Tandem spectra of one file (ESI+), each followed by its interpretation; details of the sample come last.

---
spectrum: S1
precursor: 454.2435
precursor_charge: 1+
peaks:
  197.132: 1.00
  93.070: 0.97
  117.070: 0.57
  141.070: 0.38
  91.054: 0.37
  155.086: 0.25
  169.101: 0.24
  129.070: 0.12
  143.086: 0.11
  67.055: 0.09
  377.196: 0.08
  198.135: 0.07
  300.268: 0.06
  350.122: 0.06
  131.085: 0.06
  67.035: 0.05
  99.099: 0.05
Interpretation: C23H36NO8+; most likely C23H32O8 as [M+NH4]+. No structure assigned. It comes off at 5.9 min.
Peak formulas, by exact mass: m/z 67.055 C5H7+; m/z 91.054 C7H7+; m/z 93.070 C7H9+; m/z 117.070 C9H9+; m/z 129.070 C10H9+; m/z 131.085 C10H11+; m/z 141.070 C11H9+; m/z 143.086 C11H11+; m/z 155.086 C12H11+; m/z 169.101 C13H13+; m/z 197.132 C15H17+; m/z 377.196 C21H29O6+ (C2H7NO2 lost)

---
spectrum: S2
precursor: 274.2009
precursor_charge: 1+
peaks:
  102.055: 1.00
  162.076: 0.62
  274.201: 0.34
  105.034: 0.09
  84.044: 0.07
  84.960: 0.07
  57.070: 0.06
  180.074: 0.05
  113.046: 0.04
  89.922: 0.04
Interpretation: C14H28NO4+; most likely C14H27NO4 as [M+H]+. No structure assigned. It comes off at 4.1 min.
Peak formulas, by exact mass: m/z 57.070 C4H9+; m/z 84.044 C4H6NO+; m/z 102.055 C4H8NO2+; m/z 105.034 C7H5O+; m/z 162.076 C6H12NO4+; m/z 274.201 precursor
Candidates for C14H27NO4 [M+H]+, with the chance of each: CCCCCC(CC)NC(CCCC(=O)O)C(=O)O (7%); 3-[2-carboxyethyl(octan-3-yl)amino]propanoic acid, CCCCCC(CC)N(CCC(=O)O)CCC(=O)O (7%); something else (86%)

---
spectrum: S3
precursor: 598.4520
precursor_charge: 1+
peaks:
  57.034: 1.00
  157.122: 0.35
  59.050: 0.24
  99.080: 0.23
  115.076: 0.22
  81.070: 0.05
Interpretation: C30H64NO10+; most likely C30H60O10 as [M+NH4]+. No structure assigned. Class: Organooxygen compounds. It comes off at 6.4 min.
Peak formulas, by exact mass: m/z 57.034 C3H5O+; m/z 59.050 C3H7O+; m/z 81.070 C6H9+; m/z 99.080 C6H11O+; m/z 115.076 C6H11O2+; m/z 157.122 C9H17O2+
Candidates for C30H60O10 [M+NH4]+, with the chance of each: C=CCOCC(C)OCC(C)OCC(C)OCC(C)OCC(C)OCC(C)OCC(C)OCC(C)OCC(C)O (in silico) (18%); C=CCOC(C)COC(C)COC(C)COC(C)COC(C)COC(C)COC(C)COC(C)COC(C)CO (in silico) (5%); something else (77%)

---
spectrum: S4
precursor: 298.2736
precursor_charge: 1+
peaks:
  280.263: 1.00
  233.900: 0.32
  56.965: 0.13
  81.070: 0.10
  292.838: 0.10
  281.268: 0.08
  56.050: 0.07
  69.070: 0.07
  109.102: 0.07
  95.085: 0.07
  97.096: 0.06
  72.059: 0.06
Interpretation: Ion formula C18H36NO2+; adduct and structure open. It comes off at 5.5 min.
Peak formulas, by exact mass: m/z 56.050 C3H6N+; m/z 69.070 C5H9+; m/z 81.070 C6H9+; m/z 95.085 C7H11+; m/z 109.102 C8H13+; m/z 280.263 C18H34NO+ (H2O lost)

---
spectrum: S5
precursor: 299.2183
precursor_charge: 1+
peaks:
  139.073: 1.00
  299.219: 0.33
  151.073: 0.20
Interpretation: C13H27N6O2+; most likely C13H26N6O2 as [M+H]+. No structure assigned. Class: Triazines. It comes off at 4.1 min.
Candidates for C13H26N6O2 [M+H]+, with the chance of each: 2-N,4-N-bis(butoxymethyl)-1,3,5-triazine-2,4,6-triamine, CCCCOCNc1nc(N)nc(NCOCCCC)n1 (42%); 2-N,2-N-bis(butoxymethyl)-1,3,5-triazine-2,4,6-triamine, CCCCOCN(COCCCC)c1nc(N)nc(N)n1 (22%); something else (36%)

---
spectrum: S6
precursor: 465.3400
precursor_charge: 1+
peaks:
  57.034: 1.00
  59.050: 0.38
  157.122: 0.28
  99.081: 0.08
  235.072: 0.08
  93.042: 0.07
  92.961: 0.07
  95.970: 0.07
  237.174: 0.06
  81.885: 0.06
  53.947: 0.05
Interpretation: Ion formula C24H49O8+; adduct and structure open. Class: Organooxygen compounds. It comes off at 5.7 min.
Peak formulas, by exact mass: m/z 57.034 C3H5O+; m/z 59.050 C3H7O+; m/z 99.081 C6H11O+; m/z 157.122 C9H17O2+

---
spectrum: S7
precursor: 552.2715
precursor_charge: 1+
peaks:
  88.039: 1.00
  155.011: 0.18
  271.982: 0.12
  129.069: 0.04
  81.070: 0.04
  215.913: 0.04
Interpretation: Ion formula C28H43NO8P+; adduct and structure open. Another ion of the same compound would help confirm this. It comes off at 6.2 min.
Peak formulas, by exact mass: m/z 81.070 C6H9+; m/z 88.039 C3H6NO2+; m/z 129.069 C10H9+; m/z 155.011 C3H8O5P+

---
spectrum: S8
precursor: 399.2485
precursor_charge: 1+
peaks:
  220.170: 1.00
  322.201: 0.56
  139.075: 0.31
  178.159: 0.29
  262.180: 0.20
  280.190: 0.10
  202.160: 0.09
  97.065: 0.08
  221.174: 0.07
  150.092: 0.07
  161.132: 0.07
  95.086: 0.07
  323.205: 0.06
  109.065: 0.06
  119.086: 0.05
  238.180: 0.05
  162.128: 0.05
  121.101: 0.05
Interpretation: C20H35N2O6+; most likely C20H31NO6 as [M+NH4]+. No structure assigned. Another ion of the same compound would help confirm this. It comes off at 5.0 min.
Peak formulas, by exact mass: m/z 95.086 C7H11+; m/z 97.065 C6H9O+; m/z 109.065 C7H9O+; m/z 119.086 C9H11+; m/z 121.101 C9H13+; m/z 139.075 C8H11O2+; m/z 150.092 C9H12NO+; m/z 161.132 C12H17+; m/z 162.128 C11H16N+; m/z 178.159 C12H20N+; m/z 202.160 C14H20N+; m/z 220.170 C14H22NO+; m/z 238.180 C14H24NO2+; m/z 262.180 C16H24NO2+; m/z 280.190 C16H26NO3+; m/z 322.201 C18H28NO4+ (C2H7NO2 lost)

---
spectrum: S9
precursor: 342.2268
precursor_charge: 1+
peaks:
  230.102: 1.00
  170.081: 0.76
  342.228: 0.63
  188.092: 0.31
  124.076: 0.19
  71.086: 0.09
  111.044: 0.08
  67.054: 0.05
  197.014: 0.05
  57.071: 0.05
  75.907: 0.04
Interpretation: Formula only (level 4): ion C18H32NO5+; adduct uncertain. It comes off at 5.8 min.
Peak formulas, by exact mass: m/z 57.071 C4H9+; m/z 67.054 C5H7+; m/z 71.086 C5H11+; m/z 111.044 C6H7O2+; m/z 124.076 C7H10NO+; m/z 170.081 C8H12NO3+; m/z 188.092 C8H14NO4+; m/z 230.102 C10H16NO5+; m/z 342.228 precursor

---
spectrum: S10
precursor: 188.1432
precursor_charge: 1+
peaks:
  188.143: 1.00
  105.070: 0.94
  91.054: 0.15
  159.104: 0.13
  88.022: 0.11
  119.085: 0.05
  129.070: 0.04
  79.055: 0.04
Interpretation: Ion formula C13H18N+; adduct and structure open. Class: Benzene and substituted derivatives. It comes off at 5.2 min.
Peak formulas, by exact mass: m/z 79.055 C6H7+; m/z 91.054 C7H7+ (C6H11N lost); m/z 105.070 C8H9+ (C5H9N lost); m/z 119.085 C9H11+ (C4H7N lost); m/z 129.070 C10H9+ (C3H9N lost); m/z 159.104 C11H13N+•; m/z 188.143 precursor

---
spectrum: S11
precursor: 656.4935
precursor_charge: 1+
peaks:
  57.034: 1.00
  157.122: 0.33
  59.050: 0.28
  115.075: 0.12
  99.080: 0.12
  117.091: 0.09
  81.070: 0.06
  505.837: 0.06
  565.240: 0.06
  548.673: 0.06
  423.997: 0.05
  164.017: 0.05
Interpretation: C33H70NO11+; most likely C33H66O11 as [M+NH4]+. No structure assigned. Class: Organooxygen compounds. It comes off at 6.7 min.
Peak formulas, by exact mass: m/z 57.034 C3H5O+; m/z 59.050 C3H7O+; m/z 81.070 C6H9+; m/z 99.080 C6H11O+; m/z 115.075 C6H11O2+; m/z 117.091 C6H13O2+; m/z 157.122 C9H17O2+
Candidates for C33H66O11 [M+NH4]+, with the chance of each: C=CCOCC(C)OCC(C)OCC(C)OCC(C)OCC(C)OCC(C)OCC(C)OCC(C)OCC(C)OCC(C)O (in silico) (10%); C=CCOC(C)COC(C)COC(C)COC(C)COC(C)COC(C)COC(C)COC(C)COC(C)COC(C)CO (in silico) (8%); CCC(C)(C)C(=O)OCC(C)OCC(C)OCC(C)OCC(C)OCC(C)OCC(C)OCC(C)OCC(C)OCC(C)O (3%); C=CCOCCCOCCCOCCCOCCCOCCCOCCCOCCCOCCCOCCCOCC(C)O (3%); something else (76%)

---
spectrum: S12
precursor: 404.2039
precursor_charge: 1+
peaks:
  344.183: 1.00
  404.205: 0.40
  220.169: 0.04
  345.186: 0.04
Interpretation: C20H31NNaO6+; most likely C20H31NO6 as [M+Na]+. No structure assigned. It comes off at 5.0 min.
Peak formulas, by exact mass: m/z 220.169 C14H22NO+; m/z 344.183 C18H27NNaO4+ (C2H4O2 lost); m/z 404.205 precursor

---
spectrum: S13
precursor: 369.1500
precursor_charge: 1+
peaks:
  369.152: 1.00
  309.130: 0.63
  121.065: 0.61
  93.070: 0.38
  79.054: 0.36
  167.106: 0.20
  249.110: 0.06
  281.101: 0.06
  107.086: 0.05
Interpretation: C16H26NaO8+; most likely C16H26O8 as [M+Na]+. No structure assigned. Class: Carboxylic acids and derivatives. It comes off at 4.6 min.
Peak formulas, by exact mass: m/z 79.054 C6H7+; m/z 93.070 C7H9+; m/z 107.086 C8H11+; m/z 121.065 C8H9O+; m/z 167.106 C10H15O2+; m/z 249.110 C12H18NaO4+; m/z 281.101 C14H17O6+ (C2H9NaO2 lost); m/z 309.130 C14H22NaO6+ (C2H4O2 lost); m/z 369.152 precursor
Candidates for C16H26O8 [M+Na]+, with the chance of each: (3,5,6-triacetyloxy-2-methylheptyl) acetate, CC(=O)OCC(C)C(CC(OC(C)=O)C(C)OC(C)=O)OC(C)=O (10%); (2,3,4-triacetyloxy-5-methylheptyl) acetate, CCC(C)C(OC(C)=O)C(OC(C)=O)C(COC(C)=O)OC(C)=O (5%); something else (85%)

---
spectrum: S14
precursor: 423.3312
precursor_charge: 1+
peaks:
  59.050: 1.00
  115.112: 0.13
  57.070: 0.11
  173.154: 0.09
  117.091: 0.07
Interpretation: Ion formula C22H47O7+; adduct and structure open. Class: Organooxygen compounds. It comes off at 6.0 min.
Peak formulas, by exact mass: m/z 57.070 C4H9+; m/z 59.050 C3H7O+; m/z 115.112 C7H15O+; m/z 117.091 C6H13O2+; m/z 173.154 C10H21O2+
Candidates for C22H46O7 [M+H]+, with the chance of each: CCCCOCC(C)OCC(C)OCC(C)OCC(C)OCC(C)OCC(C)O (23%); CCCCOC(C)COC(C)COC(C)COC(C)COC(C)COC(C)CO (6%); CC(C)COC(C)COC(C)COC(C)COC(C)COC(C)COC(C)CO (5%); something else (66%)

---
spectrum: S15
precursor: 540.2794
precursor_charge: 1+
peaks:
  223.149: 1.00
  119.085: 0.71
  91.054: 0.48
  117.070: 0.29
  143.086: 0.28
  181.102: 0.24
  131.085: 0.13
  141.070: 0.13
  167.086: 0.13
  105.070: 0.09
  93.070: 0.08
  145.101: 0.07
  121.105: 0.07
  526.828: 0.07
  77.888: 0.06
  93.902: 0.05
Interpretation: C27H42NO10+; most likely C27H38O10 as [M+NH4]+. No structure assigned. It comes off at 6.1 min.
Peak formulas, by exact mass: m/z 91.054 C7H7+; m/z 93.070 C7H9+; m/z 105.070 C8H9+; m/z 117.070 C9H9+; m/z 119.085 C9H11+; m/z 131.085 C10H11+; m/z 141.070 C11H9+; m/z 143.086 C11H11+; m/z 145.101 C11H13+; m/z 167.086 C13H11+; m/z 181.102 C14H13+; m/z 223.149 C17H19+

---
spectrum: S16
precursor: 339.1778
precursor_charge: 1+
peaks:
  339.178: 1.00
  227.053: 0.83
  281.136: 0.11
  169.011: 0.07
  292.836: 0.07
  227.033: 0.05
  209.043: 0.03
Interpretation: C16H28NaO6+; most likely C16H28O6 as [M+Na]+. No structure assigned. It comes off at 5.6 min.
Peak formulas, by exact mass: m/z 169.011 C5H6NaO5+; m/z 209.043 C8H10NaO5+; m/z 227.053 C8H12NaO6+; m/z 281.136 C13H22NaO5+ (C3H6O lost); m/z 339.178 precursor

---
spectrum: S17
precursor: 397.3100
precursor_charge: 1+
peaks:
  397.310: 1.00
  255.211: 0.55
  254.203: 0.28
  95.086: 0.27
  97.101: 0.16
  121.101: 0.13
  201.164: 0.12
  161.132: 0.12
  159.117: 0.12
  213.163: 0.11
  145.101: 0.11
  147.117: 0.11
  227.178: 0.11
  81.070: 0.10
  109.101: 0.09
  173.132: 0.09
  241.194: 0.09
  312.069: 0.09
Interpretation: Ion formula C27H41O2+; adduct and structure open. Class: Steroids and steroid derivatives. It comes off at 5.1 min.
Peak formulas, by exact mass: m/z 81.070 C6H9+; m/z 95.086 C7H11+; m/z 97.101 C7H13+; m/z 109.101 C8H13+; m/z 121.101 C9H13+; m/z 145.101 C11H13+; m/z 147.117 C11H15+; m/z 159.117 C12H15+; m/z 161.132 C12H17+; m/z 173.132 C13H17+; m/z 201.164 C15H21+; m/z 213.163 C16H21+; m/z 241.194 C18H25+; m/z 254.203 C19H26+•; m/z 255.211 C19H27+; m/z 397.310 precursor

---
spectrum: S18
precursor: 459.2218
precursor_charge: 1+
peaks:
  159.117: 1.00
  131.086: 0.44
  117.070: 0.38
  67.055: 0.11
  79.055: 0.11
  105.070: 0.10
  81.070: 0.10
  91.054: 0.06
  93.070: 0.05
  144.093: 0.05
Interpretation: Tentative composition C22H35O10+. It comes off at 5.1 min.
Peak formulas, by exact mass: m/z 67.055 C5H7+; m/z 79.055 C6H7+; m/z 81.070 C6H9+; m/z 91.054 C7H7+; m/z 93.070 C7H9+; m/z 105.070 C8H9+; m/z 117.070 C9H9+; m/z 131.086 C10H11+; m/z 159.117 C12H15+

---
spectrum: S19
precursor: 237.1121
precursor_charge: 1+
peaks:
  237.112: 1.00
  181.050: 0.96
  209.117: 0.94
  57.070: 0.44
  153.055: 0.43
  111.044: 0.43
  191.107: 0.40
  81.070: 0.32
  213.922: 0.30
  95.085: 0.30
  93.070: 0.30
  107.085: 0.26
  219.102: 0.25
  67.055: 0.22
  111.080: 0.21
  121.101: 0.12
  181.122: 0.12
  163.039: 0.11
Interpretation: Ion formula C13H17O4+; adduct and structure open. It comes off at 6.5 min.
Peak formulas, by exact mass: m/z 57.070 C4H9+; m/z 67.055 C5H7+; m/z 81.070 C6H9+; m/z 93.070 C7H9+; m/z 95.085 C7H11+; m/z 107.085 C8H11+; m/z 111.044 C6H7O2+; m/z 111.080 C7H11O+; m/z 121.101 C9H13+; m/z 153.055 C8H9O3+ (C5H8O lost); m/z 163.039 C9H7O3+ (C4H10O lost); m/z 181.050 C9H9O4+ (C4H8 lost); m/z 181.122 C11H17O2+ (C2O2 lost); m/z 191.107 C12H15O2+ (CH2O2 lost); m/z 209.117 C12H17O3+ (CO lost); m/z 219.102 C13H15O3+ (H2O lost); m/z 237.112 precursor

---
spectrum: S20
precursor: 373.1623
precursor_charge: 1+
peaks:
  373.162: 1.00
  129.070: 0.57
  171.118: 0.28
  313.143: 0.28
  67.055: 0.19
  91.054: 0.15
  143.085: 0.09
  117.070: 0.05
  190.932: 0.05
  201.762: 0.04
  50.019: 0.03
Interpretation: C19H26NaO6+; most likely C19H26O6 as [M+Na]+. No structure assigned. It comes off at 5.7 min.
Peak formulas, by exact mass: m/z 67.055 C5H7+; m/z 91.054 C7H7+; m/z 117.070 C9H9+; m/z 129.070 C10H9+; m/z 143.085 C11H11+; m/z 171.118 C13H15+; m/z 313.143 C19H21O4+ (H5NaO2 lost); m/z 373.162 precursor

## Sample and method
Organism: Mus musculus
MS platform: Q Exactive
Preparation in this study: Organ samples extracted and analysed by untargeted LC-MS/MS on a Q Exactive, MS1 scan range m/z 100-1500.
Sample: sex: female; material: lung
Title: ABX 3D Mouse Plates 22-28
